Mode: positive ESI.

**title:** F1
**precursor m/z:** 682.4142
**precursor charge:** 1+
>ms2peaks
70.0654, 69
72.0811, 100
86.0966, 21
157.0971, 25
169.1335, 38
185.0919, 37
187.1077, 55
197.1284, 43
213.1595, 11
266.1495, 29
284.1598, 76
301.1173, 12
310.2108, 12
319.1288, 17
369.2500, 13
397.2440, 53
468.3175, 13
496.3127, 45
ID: Ion C32H56N7O9+, likely [M+H]+ of C32H55N7O9; structure open. Class: Polypeptides. It comes off at 145 s.
Peak assignments: 496.3127 C24H42N5O6+; 301.1173 C16H17N2O4+; 266.1495 C13H20N3O3+; 213.1595 C11H21N2O2+; 197.1284 C10H17N2O2+; 187.1077 C8H15N2O3+; 185.0919 C8H13N2O3+; 169.1335 C9H17N2O+; 157.0971 C7H13N2O2+; 86.0966 C5H12N+; 72.0811 C4H10N+; 70.0654 C4H8N+

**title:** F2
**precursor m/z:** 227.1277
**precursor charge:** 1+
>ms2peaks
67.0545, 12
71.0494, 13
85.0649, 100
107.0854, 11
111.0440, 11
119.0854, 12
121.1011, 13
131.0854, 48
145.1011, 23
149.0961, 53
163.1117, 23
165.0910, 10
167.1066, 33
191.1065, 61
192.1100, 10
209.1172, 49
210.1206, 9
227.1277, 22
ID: Formula C12H18O4, ion [M+H]+. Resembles 12-hydroxyjasmonic acid (O=C(O)CC1CCC(=O)C1CC=CCCO) but not peak for peak; possibly an isomer. Class: Fatty Acyls. It comes off at 129 s.
Peak assignments: 227.1277 precursor; 209.1172 C12H17O3+ loss of H2O; 191.1065 C12H15O2+ loss of 2 H2O; 167.1066 C10H15O2+ loss of C2H4O2; 165.0910 C10H13O2+ loss of C2H6O2; 163.1117 C11H15O+ loss of CH2O2 + H2O; 149.0961 C10H13O+ loss of C2H6O3; 145.1011 C11H13+ loss of CH6O4; 131.0854 C10H11+ loss of C2H8O4; 119.0854 C9H11+; 111.0440 C6H7O2+; 85.0649 C5H9O+; 71.0494 C4H7O+; 67.0545 C5H7+

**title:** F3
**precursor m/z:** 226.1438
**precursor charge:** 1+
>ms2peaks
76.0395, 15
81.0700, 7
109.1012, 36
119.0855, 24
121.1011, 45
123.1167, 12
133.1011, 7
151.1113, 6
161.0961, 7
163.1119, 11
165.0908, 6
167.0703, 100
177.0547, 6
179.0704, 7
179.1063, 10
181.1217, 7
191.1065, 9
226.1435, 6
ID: Ion formula C12H20NO3+; adduct and structure open. Class: Carboxylic acids and derivatives. It comes off at 140 s.
Peak assignments: 226.1435 precursor; 191.1065 C12H15O2+ loss of H2O + NH3; 181.1217 C11H17O2+ loss of CH3NO; 179.1063 C11H15O2+ loss of CH5NO; 167.0703 C9H11O3+ loss of C3H9N; 165.0908 C10H13O2+ loss of C2H7NO; 163.1119 C11H15O+ loss of CH5NO2; 161.0961 C11H13O+ loss of CH7NO2; 151.1113 C10H15O+ loss of C2H5NO2; 133.1011 C10H13+ loss of C2H7NO3; 123.1167 C9H15+; 121.1011 C9H13+; 119.0855 C9H11+; 109.1012 C8H13+; 81.0700 C6H9+; 76.0395 C2H6NO2+

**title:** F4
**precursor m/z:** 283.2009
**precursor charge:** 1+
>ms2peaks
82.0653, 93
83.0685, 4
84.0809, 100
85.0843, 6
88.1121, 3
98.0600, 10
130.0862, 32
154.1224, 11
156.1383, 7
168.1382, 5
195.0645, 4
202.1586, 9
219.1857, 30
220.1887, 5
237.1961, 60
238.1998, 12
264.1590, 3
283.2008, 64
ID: Ion formula C15H27N2O3+; adduct and structure open. Class: Carboxylic acids and derivatives. It comes off at 130 s.
Peak assignments: 283.2008 precursor; 237.1961 C14H25N2O+ loss of CH2O2; 219.1857 C14H23N2+ loss of CH2O2 + H2O; 202.1586 C14H20N+ loss of CH7NO3; 168.1382 C10H18NO+; 156.1383 C9H18NO+; 154.1224 C9H16NO+; 130.0862 C6H12NO2+; 98.0600 C5H8NO+; 84.0809 C5H10N+; 82.0653 C5H8N+

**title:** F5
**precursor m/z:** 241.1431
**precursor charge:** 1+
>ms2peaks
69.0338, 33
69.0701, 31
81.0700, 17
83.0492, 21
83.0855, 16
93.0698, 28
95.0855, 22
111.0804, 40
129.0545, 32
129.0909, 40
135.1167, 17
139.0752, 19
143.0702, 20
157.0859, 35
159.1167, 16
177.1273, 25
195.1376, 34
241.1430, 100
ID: Ion C13H21O4+, likely [M+H]+ of C13H20O4; structure open. It comes off at 157 s.
Peak assignments: 241.1430 precursor; 195.1376 C12H19O2+ loss of CH2O2; 177.1273 C12H17O+ loss of CH2O2 + H2O; 159.1167 C12H15+ loss of CH6O4; 157.0859 C8H13O3+ loss of C5H8O; 143.0702 C7H11O3+ loss of C6H10O; 139.0752 C8H11O2+; 135.1167 C10H15+; 129.0909 C7H13O2+; 129.0545 C6H9O3+; 111.0804 C7H11O+; 95.0855 C7H11+; 93.0698 C7H9+; 83.0855 C6H11+; 83.0492 C5H7O+; 81.0700 C6H9+; 69.0701 C5H9+; 69.0338 C4H5O+

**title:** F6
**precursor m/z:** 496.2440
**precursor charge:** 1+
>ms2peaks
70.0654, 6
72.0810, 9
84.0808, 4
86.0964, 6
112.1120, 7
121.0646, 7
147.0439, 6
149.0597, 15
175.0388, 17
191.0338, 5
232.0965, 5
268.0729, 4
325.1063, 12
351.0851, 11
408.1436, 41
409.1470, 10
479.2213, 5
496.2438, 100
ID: Ion C27H34N3O6+, likely [M+H]+ of C27H33N3O6; structure open. It comes off at 146 s.
Structure candidates for C27H33N3O6 [M+H]+, most likely first: 7% COc1ccc2cc1Oc1cc(cc(OC)c1O)C=CC(=O)NCCCCNCCCNC(=O)C=C2; 5% COc1cc2ccc1Oc1cc(cc(OC)c1O)C=CC(=O)NCCCCNCCCNC(=O)C=C2 (in silico); 4% COc1c2ccc(c1OC)Oc1cc(ccc1O)C=CC(=O)NCCCNCCCCNC(=O)C=C2; 84% something else
Peak assignments: 496.2438 precursor; 408.1436 C23H22NO6+ loss of C4H12N2; 351.0851 C20H15O6+; 325.1063 C19H17O5+; 232.0965 C13H14NO3+; 191.0338 C10H7O4+; 175.0388 C10H7O3+; 149.0597 C9H9O2+; 147.0439 C9H7O2+; 121.0646 C8H9O+; 112.1120 C7H14N+; 86.0964 C5H12N+; 84.0808 C5H10N+; 72.0810 C4H10N+; 70.0654 C4H8N+

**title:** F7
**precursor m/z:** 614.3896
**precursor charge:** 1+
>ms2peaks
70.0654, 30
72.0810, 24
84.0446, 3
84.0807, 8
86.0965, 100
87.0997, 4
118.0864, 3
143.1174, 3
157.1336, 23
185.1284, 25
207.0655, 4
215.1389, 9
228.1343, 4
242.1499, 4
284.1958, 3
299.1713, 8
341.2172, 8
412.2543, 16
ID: Ion C28H52N7O8+, likely [M+H]+ of C28H51N7O8; structure open. It comes off at 159 s.
Peak assignments: 412.2543 C19H34N5O5+; 228.1343 C10H18N3O3+; 215.1389 C10H19N2O3+; 185.1284 C9H17N2O2+; 157.1336 C8H17N2O+; 86.0965 C5H12N+; 84.0807 C5H10N+; 72.0810 C4H10N+; 70.0654 C4H8N+

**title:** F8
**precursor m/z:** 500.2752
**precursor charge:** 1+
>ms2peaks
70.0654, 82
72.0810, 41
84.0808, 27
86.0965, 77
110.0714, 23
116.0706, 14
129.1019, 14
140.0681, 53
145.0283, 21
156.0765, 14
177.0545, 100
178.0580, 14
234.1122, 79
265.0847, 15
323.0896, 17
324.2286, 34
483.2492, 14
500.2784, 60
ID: Ion C27H38N3O6+, likely [M+H]+ of C27H37N3O6; structure open. It comes off at 152 s.
Peak assignments: 500.2784 precursor; 483.2492 C27H35N2O6+ loss of NH3; 324.2286 C17H30N3O3+; 265.0847 C17H13O3+; 234.1122 C13H16NO3+; 177.0545 C10H9O3+; 156.0765 C6H10N3O2+; 145.0283 C9H5O2+; 129.1019 C6H13N2O+; 116.0706 C5H10NO2+; 110.0714 C5H8N3+; 86.0965 C5H12N+; 84.0808 C5H10N+; 72.0810 C4H10N+; 70.0654 C4H8N+

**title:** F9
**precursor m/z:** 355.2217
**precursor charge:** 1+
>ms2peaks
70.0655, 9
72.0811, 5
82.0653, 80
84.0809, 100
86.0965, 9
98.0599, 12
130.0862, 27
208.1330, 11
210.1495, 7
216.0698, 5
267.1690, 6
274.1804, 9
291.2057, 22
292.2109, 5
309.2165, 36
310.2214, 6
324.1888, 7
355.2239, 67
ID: Formula only (level 4): ion C18H31N2O5+; adduct uncertain. It comes off at 141 s.
Peak assignments: 355.2239 precursor; 309.2165 C17H29N2O3+ loss of CH2O2; 291.2057 C17H27N2O2+ loss of CH2O2 + H2O; 274.1804 C17H24NO2+ loss of CH7NO3; 267.1690 C14H23N2O3+ loss of C4H8O2; 210.1495 C12H20NO2+; 208.1330 C12H18NO2+; 130.0862 C6H12NO2+; 98.0599 C5H8NO+; 86.0965 C5H12N+; 84.0809 C5H10N+; 82.0653 C5H8N+; 72.0811 C4H10N+; 70.0655 C4H8N+

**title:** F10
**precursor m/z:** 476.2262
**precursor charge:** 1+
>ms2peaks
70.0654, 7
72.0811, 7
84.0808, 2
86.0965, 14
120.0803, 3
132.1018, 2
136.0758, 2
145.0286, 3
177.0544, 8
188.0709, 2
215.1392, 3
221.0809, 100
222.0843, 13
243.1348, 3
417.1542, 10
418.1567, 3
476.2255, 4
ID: Ion formula C25H34NO8+; adduct and structure open. It comes off at 126 s.
Peak assignments: 476.2255 precursor; 417.1542 C22H25O8+ loss of C3H9N; 221.0809 C12H13O4+; 177.0544 C10H9O3+; 86.0965 C5H12N+; 72.0811 C4H10N+; 70.0654 C4H8N+

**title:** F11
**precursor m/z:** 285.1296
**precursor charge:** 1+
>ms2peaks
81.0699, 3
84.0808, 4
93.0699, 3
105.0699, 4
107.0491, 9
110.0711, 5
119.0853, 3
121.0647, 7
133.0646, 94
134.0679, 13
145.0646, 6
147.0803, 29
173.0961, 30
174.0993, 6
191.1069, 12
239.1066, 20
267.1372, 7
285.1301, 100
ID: Unassigned. It comes off at 160 s.

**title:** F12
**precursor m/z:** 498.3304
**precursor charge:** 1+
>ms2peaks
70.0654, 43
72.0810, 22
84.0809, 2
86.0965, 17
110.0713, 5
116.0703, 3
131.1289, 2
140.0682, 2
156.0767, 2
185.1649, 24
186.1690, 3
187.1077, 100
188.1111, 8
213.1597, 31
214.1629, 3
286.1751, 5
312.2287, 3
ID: Ion C24H44N5O6+, likely [M+H]+ of C24H43N5O6; structure open. It comes off at 132 s.
Peak assignments: 286.1751 C13H24N3O4+; 213.1597 C11H21N2O2+; 187.1077 C8H15N2O3+; 185.1649 C10H21N2O+; 110.0713 C5H8N3+; 86.0965 C5H12N+; 72.0810 C4H10N+; 70.0654 C4H8N+

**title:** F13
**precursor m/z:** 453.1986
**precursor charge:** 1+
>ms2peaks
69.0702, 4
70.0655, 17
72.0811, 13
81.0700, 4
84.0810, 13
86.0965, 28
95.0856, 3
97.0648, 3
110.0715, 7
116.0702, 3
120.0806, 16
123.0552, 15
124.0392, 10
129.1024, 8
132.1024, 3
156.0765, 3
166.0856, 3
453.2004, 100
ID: Ion C23H30N2NaO6+, likely [M+Na]+ of C23H30N2O6; structure open. Another ion of the same compound would help confirm this. It comes off at 154 s.
Peak assignments: 453.2004 precursor; 166.0856 C9H12NO2+; 132.1024 C6H14NO2+; 129.1024 C6H13N2O+; 124.0392 C6H6NO2+; 123.0552 C6H7N2O+; 120.0806 C8H10N+; 116.0702 C5H10NO2+; 97.0648 C6H9O+; 95.0856 C7H11+; 86.0965 C5H12N+; 84.0810 C5H10N+; 81.0700 C6H9+; 72.0811 C4H10N+; 70.0655 C4H8N+; 69.0702 C5H9+

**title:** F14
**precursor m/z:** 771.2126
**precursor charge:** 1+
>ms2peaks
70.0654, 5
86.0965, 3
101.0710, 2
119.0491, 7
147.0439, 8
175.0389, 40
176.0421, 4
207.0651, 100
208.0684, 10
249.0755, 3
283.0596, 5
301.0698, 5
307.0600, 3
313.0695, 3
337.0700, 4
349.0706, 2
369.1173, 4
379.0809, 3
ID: Ion formula C37H39O18+; adduct and structure open. It comes off at 156 s.
Peak assignments: 369.1173 C17H21O9+; 337.0700 C19H13O6+; 301.0698 C16H13O6+; 283.0596 C16H11O5+; 207.0651 C11H11O4+; 175.0389 C10H7O3+; 147.0439 C9H7O2+; 119.0491 C8H7O+

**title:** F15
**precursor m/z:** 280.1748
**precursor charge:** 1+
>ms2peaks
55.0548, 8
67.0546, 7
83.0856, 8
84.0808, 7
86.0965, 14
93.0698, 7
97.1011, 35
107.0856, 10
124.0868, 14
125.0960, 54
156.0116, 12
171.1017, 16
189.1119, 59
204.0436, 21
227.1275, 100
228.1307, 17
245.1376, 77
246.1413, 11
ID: Ion formula C12H26NO6+; adduct and structure open. It comes off at 157 s.
Peak assignments: 245.1376 C12H21O5+ loss of H2O + NH3; 227.1275 C12H19O4+ loss of 2 H2O + NH3; 189.1119 C9H17O4+ loss of C3H9NO2; 171.1017 C9H15O3+; 125.0960 C8H13O+; 107.0856 C8H11+; 97.1011 C7H13+; 93.0698 C7H9+; 83.0856 C6H11+; 67.0546 C5H7+; 55.0548 C4H7+

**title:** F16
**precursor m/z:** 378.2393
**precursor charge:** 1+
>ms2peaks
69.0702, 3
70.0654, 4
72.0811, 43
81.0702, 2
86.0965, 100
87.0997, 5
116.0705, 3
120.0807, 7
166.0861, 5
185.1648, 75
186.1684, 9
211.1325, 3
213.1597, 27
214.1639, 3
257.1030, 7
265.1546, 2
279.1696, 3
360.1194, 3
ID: Ion C20H32N3O4+, likely [M+H]+ of C20H31N3O4; structure open. It comes off at 152 s.
Structure candidates for C20H31N3O4 [M+H]+, most likely first: 44% Ile-Val-Phe, CCC(C)C(N)C(=O)NC(C(=O)NC(Cc1ccccc1)C(=O)O)C(C)C; 4% Leu-Val-Phe, CC(C)CC(N)C(=O)NC(C(=O)NC(Cc1ccccc1)C(=O)O)C(C)C; 3% Val-Ile-Phe, CCC(C)C(NC(=O)C(N)C(C)C)C(=O)NC(Cc1ccccc1)C(=O)O; 49% something else
Peak assignments: 213.1597 C11H21N2O2+; 185.1648 C10H21N2O+; 166.0861 C9H12NO2+; 120.0807 C8H10N+; 86.0965 C5H12N+; 72.0811 C4H10N+; 70.0654 C4H8N+

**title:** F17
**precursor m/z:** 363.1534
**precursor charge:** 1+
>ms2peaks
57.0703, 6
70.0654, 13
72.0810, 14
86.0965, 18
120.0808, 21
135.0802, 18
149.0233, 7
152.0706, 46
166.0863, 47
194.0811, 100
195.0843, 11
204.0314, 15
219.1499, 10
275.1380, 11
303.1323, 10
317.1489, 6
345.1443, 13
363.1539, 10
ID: Ion C18H23N2O6+, likely [M+H]+ of C18H22N2O6; structure open. It comes off at 144 s.
Peak assignments: 363.1539 precursor; 345.1443 C18H21N2O5+ loss of H2O; 317.1489 C17H21N2O4+ loss of CH2O2; 303.1323 C16H19N2O4+ loss of C2H4O2; 275.1380 C15H19N2O3+ loss of C3H4O3; 219.1499 C13H19N2O+; 194.0811 C10H12NO3+; 166.0863 C9H12NO2+; 152.0706 C8H10NO2+; 149.0233 C8H5O3+; 135.0802 C9H11O+; 120.0808 C8H10N+; 86.0965 C5H12N+; 72.0810 C4H10N+; 70.0654 C4H8N+; 57.0703 C4H9+

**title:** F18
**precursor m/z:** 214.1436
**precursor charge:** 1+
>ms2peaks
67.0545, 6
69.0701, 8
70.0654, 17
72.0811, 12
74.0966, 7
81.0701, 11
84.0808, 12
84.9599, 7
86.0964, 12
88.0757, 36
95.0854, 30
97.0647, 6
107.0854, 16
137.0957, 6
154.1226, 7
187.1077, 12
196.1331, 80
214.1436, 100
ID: Ion formula C11H20NO3+; adduct and structure open. It comes off at 130 s.
Peak assignments: 214.1436 precursor; 196.1331 C11H18NO2+ loss of H2O; 154.1226 C9H16NO+ loss of C2H4O2; 137.0957 C9H13O+ loss of C2H7NO2; 107.0854 C8H11+; 97.0647 C6H9O+; 95.0854 C7H11+; 88.0757 C4H10NO+; 86.0964 C5H12N+; 84.0808 C5H10N+; 81.0701 C6H9+; 74.0966 C4H12N+; 72.0811 C4H10N+; 70.0654 C4H8N+; 69.0701 C5H9+; 67.0545 C5H7+

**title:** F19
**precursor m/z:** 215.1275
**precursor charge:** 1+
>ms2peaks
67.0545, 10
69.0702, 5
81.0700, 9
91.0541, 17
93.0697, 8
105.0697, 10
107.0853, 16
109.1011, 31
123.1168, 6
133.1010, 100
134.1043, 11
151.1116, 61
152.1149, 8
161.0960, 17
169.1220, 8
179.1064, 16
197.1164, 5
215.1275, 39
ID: Formula C11H18O4, ion [M+H]+. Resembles 2-Undecenedioic acid (O=C(O)C=CCCCCCCCC(=O)O) but not peak for peak; possibly an isomer. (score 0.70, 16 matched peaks). It comes off at 161 s.
Peak assignments: 215.1275 precursor; 151.1116 C10H15O+ loss of CH2O2 + H2O; 133.1010 C10H13+ loss of CH6O4; 123.1168 C9H15+ loss of C2H4O4; 109.1011 C8H13+; 107.0853 C8H11+; 105.0697 C8H9+; 93.0697 C7H9+; 91.0541 C7H7+; 81.0700 C6H9+

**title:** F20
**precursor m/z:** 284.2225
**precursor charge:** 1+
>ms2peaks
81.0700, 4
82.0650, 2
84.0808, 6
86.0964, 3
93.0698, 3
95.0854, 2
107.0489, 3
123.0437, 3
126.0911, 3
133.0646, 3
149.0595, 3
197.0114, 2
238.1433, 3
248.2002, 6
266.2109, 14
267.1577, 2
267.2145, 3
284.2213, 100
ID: Ion C16H30NO3+, likely [M+H]+ of C16H29NO3; structure open. It comes off at 154 s.
Peak assignments: 284.2213 precursor; 266.2109 C16H28NO2+ loss of H2O; 248.2002 C16H26NO+ loss of 2 H2O; 149.0595 C9H9O2+; 133.0646 C9H9O+; 126.0911 C7H12NO+; 123.0437 C7H7O2+; 107.0489 C7H7O+; 95.0854 C7H11+; 93.0698 C7H9+; 86.0964 C5H12N+; 84.0808 C5H10N+; 82.0650 C5H8N+; 81.0700 C6H9+

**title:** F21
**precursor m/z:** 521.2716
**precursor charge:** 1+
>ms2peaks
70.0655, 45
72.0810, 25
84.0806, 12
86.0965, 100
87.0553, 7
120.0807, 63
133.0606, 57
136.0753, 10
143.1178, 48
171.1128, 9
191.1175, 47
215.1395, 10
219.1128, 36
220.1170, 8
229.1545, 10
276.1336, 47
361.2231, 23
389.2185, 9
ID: Ion C24H37N6O7+, likely [M+H]+ of C24H36N6O7; structure open. Class: Polypeptides. It comes off at 135 s.
Structure candidates for C24H36N6O7 [M+H]+, most likely first: 45% CCC(C)C(NC(=O)CNC(=O)C(Cc1ccccc1)NC(=O)C(C)N)C(=O)NC(CC(N)=O)C(=O)O; 55% something else
Peak assignments: 389.2185 C20H29N4O4+; 276.1336 C14H18N3O3+; 229.1545 C11H21N2O3+; 219.1128 C12H15N2O2+; 215.1395 C10H19N2O3+; 191.1175 C11H15N2O+; 171.1128 C8H15N2O2+; 143.1178 C7H15N2O+; 136.0753 C8H10NO+; 133.0606 C4H9N2O3+; 120.0807 C8H10N+; 87.0553 C3H7N2O+; 86.0965 C5H12N+; 84.0806 C5H10N+; 72.0810 C4H10N+; 70.0655 C4H8N+

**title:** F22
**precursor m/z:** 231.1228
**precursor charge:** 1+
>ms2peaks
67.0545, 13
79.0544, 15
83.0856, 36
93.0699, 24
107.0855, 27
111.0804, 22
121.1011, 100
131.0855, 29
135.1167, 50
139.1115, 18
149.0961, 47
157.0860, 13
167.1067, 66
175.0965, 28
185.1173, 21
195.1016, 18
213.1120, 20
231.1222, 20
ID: Ion formula C11H19O5+; adduct and structure open. It comes off at 133 s.
Peak assignments: 231.1222 precursor; 213.1120 C11H17O4+ loss of H2O; 195.1016 C11H15O3+ loss of 2 H2O; 185.1173 C10H17O3+ loss of CH2O2; 175.0965 C8H15O4+ loss of C3H4O; 167.1067 C10H15O2+ loss of CH2O2 + H2O; 157.0860 C8H13O3+ loss of C3H6O2; 149.0961 C10H13O+ loss of CH6O4; 139.1115 C9H15O+ loss of C2H4O4; 135.1167 C10H15+ loss of CH4O5; 131.0855 C10H11+; 121.1011 C9H13+; 111.0804 C7H11O+; 107.0855 C8H11+; 93.0699 C7H9+; 83.0856 C6H11+; 79.0544 C6H7+; 67.0545 C5H7+

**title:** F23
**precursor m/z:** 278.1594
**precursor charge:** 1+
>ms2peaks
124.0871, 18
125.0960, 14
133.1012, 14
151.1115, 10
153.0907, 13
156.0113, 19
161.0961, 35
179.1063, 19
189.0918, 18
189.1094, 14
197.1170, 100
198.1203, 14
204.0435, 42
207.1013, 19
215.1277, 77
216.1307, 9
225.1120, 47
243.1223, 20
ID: Ion C12H24NO6+, likely [M+NH4]+ of C12H20O6; structure open. It comes off at 155 s.
Structure candidates for C12H20O6 [M+NH4]+, most likely first: 14% O=C(O)CCCCCCCC(=O)CC(O)C(=O)O (in silico); 9% 8-[(2S,4S)-2,4-dihydroxy-3-oxooxolan-2-yl]octanoic acid, O=C(O)CCCCCCCC1(O)OCC(O)C1=O; 77% something else
Peak assignments: 243.1223 C12H19O5+ loss of H2O + NH3; 225.1120 C12H17O4+ loss of 2 H2O + NH3; 215.1277 C11H19O4+ loss of CH5NO2; 207.1013 C12H15O3+ loss of H9NO3; 197.1170 C11H17O3+ loss of CH7NO3; 189.0918 C12H13O2+ loss of H11NO4; 179.1063 C11H15O2+ loss of CH9NO4; 161.0961 C11H13O+; 153.0907 C9H13O2+; 151.1115 C10H15O+; 133.1012 C10H13+; 125.0960 C8H13O+

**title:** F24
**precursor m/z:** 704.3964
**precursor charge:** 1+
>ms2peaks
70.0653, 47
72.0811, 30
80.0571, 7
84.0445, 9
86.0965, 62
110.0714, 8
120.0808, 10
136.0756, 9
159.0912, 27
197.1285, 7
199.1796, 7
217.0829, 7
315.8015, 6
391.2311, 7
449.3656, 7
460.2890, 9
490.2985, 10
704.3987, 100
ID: Ion C32H55N7NaO9+, likely [M+Na]+ of C32H55N7O9; structure open. Class: Polypeptides. Another ion of the same compound would help confirm this. It comes off at 145 s.
Peak assignments: 704.3987 precursor; 449.3656 C29H45N4+; 199.1796 C11H23N2O+; 197.1285 C10H17N2O2+; 159.0912 C10H11N2+; 136.0756 C8H10NO+; 120.0808 C8H10N+; 110.0714 C5H8N3+; 86.0965 C5H12N+; 84.0445 C4H6NO+; 72.0811 C4H10N+; 70.0653 C4H8N+

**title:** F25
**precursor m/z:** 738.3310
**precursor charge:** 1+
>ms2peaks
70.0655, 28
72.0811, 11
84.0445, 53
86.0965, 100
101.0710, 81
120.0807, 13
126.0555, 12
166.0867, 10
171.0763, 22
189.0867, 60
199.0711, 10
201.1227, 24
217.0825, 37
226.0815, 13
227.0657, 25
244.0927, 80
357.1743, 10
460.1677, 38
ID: Ion C32H48N7O13+, likely [M+H]+ of C32H47N7O13; structure open. Class: Carboxylic acids and derivatives. It comes off at 147 s.
Peak assignments: 460.1677 C17H26N5O10+; 227.0657 C9H11N2O5+; 226.0815 C9H12N3O4+; 201.1227 C9H17N2O3+; 199.0711 C8H11N2O4+; 189.0867 C7H13N2O4+; 171.0763 C7H11N2O3+; 166.0867 C9H12NO2+; 126.0555 C6H8NO2+; 120.0807 C8H10N+; 101.0710 C4H9N2O+; 86.0965 C5H12N+; 84.0445 C4H6NO+; 72.0811 C4H10N+; 70.0655 C4H8N+

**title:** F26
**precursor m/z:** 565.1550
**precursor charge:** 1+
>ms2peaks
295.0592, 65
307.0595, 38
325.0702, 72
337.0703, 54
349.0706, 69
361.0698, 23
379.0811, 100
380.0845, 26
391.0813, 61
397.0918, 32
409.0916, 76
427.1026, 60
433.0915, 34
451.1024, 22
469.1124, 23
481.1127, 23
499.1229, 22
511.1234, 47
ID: Unassigned. It comes off at 130 s.

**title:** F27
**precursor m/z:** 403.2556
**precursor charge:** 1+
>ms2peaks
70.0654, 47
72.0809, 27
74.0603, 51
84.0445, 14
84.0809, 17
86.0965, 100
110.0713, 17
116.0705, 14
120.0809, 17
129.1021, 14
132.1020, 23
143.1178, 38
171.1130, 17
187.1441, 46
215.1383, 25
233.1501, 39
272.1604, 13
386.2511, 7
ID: Ion C18H35N4O6+, likely [M+H]+ of C18H34N4O6; structure open. It comes off at 142 s.
Peak assignments: 272.1604 C12H22N3O4+; 233.1501 C10H21N2O4+; 215.1383 C10H19N2O3+; 187.1441 C9H19N2O2+; 171.1130 C8H15N2O2+; 143.1178 C7H15N2O+; 132.1020 C6H14NO2+; 129.1021 C6H13N2O+; 120.0809 C8H10N+; 116.0705 C5H10NO2+; 110.0713 C5H8N3+; 86.0965 C5H12N+; 84.0809 C5H10N+; 84.0445 C4H6NO+; 74.0603 C3H8NO+; 72.0809 C4H10N+; 70.0654 C4H8N+

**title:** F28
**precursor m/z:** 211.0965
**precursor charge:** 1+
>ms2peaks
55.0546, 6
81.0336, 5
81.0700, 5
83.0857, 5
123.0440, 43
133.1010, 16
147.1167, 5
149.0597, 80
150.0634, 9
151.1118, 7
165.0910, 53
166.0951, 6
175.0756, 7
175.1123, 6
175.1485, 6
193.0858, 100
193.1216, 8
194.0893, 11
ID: Ion C11H15O4+, likely [M+H]+ of C11H14O4; structure open. It comes off at 142 s.
Structure candidates for C11H14O4 [M+H]+, most likely first: 42% O=C(O)CCCCc1cc(O)cc(O)c1; 8% 5-34DiHydroxyPhenylValeric acid, O=C(O)CCCCc1ccc(O)c(O)c1; 50% something else
Peak assignments: 193.0858 C11H13O3+ loss of H2O; 175.0756 C11H11O2+ loss of 2 H2O; 165.0910 C10H13O2+ loss of CH2O2; 149.0597 C9H9O2+ loss of C2H6O2; 133.1010 C10H13+ loss of CH2O4; 123.0440 C7H7O2+ loss of C4H8O2; 83.0857 C6H11+; 81.0700 C6H9+; 81.0336 C5H5O+; 55.0546 C4H7+

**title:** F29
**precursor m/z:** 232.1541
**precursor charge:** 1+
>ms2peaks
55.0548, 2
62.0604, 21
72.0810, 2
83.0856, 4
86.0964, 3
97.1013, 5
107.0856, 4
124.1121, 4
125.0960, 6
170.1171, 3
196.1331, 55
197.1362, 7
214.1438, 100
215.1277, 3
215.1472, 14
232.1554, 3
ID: Ion formula C11H22NO4+; adduct and structure open. Class: Hydroxy acids and derivatives. It comes off at 130 s.
Peak assignments: 232.1554 precursor; 214.1438 C11H20NO3+ loss of H2O; 196.1331 C11H18NO2+ loss of 2 H2O; 125.0960 C8H13O+; 124.1121 C8H14N+; 97.1013 C7H13+; 83.0856 C6H11+; 62.0604 C2H8NO+

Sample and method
Organism: Mus musculus
Mass spectrometer: Q Exactive
Study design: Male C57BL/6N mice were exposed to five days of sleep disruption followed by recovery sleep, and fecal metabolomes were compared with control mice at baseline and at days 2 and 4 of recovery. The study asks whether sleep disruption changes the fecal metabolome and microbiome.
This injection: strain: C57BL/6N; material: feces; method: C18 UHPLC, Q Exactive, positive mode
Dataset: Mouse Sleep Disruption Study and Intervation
